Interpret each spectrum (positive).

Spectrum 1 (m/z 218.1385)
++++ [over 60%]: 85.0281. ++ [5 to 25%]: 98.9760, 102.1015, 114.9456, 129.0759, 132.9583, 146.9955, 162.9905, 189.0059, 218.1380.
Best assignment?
Ion formula C10H20NO4+; adduct and structure open. RT = 23 s

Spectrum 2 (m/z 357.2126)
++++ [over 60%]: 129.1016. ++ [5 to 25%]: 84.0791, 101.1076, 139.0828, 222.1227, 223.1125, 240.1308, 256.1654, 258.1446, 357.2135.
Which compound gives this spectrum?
Ion formula C16H29N4O5+; adduct and structure open. RT = 38 s.
Possible structures (probability): Glu-Lys-Val, CC(C)C(NC(=O)C(CCCCN)NC(=O)C(N)CCC(=O)O)C(=O)O as [M+H-H2O]+, p=0.17; CC(C)C(NC(=O)C(CCCCN)NC(=O)C1CCC(=O)N1)C(=O)O as [M+H]+ (in silico), p=0.11; other, p=0.72

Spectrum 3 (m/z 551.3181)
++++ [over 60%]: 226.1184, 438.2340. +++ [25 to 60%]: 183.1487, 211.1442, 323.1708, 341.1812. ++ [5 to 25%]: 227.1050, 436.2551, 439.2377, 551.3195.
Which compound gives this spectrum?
Fragments: 438.2340 C20H32N5O6+, 341.1812 C15H25N4O5+, 226.1184 C10H16N3O3+. Ion C26H43N6O7+, likely [M+H]+ of C26H42N6O7; structure open. RT = 154 s.
Possible structures for C26H42N6O7 [M+H]+ (probability): CCC(C)C(N)C(=O)N1CCCC1C(=O)N1CCCC1C(=O)NC(CCC(N)=O)C(=O)N1CCCC1C(=O)O (in silico), p=0.08; CC(C)CC(N)C(=O)N1CCCC1C(=O)N1CCCC1C(=O)NC(CCC(N)=O)C(=O)N1CCCC1C(=O)O (in silico), p=0.04; other, p=0.88

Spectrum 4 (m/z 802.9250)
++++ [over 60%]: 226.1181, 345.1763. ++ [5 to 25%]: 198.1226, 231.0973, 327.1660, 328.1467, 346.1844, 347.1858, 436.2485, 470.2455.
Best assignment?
Not annotated. RT = 209 s

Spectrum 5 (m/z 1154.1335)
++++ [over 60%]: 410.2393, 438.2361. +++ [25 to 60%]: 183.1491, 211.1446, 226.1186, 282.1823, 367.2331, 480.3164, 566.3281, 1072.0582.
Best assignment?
No annotation. RT = 285 s

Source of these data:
Sample origin: Homo sapiens
MS platform: maXis
Sample metadata: method: positive ESI, C18 RP-UPLC, maXis Impact, 5 uL injection; material: breast milk; extract: methanol-water (4:1); clinical group: healthy
MassIVE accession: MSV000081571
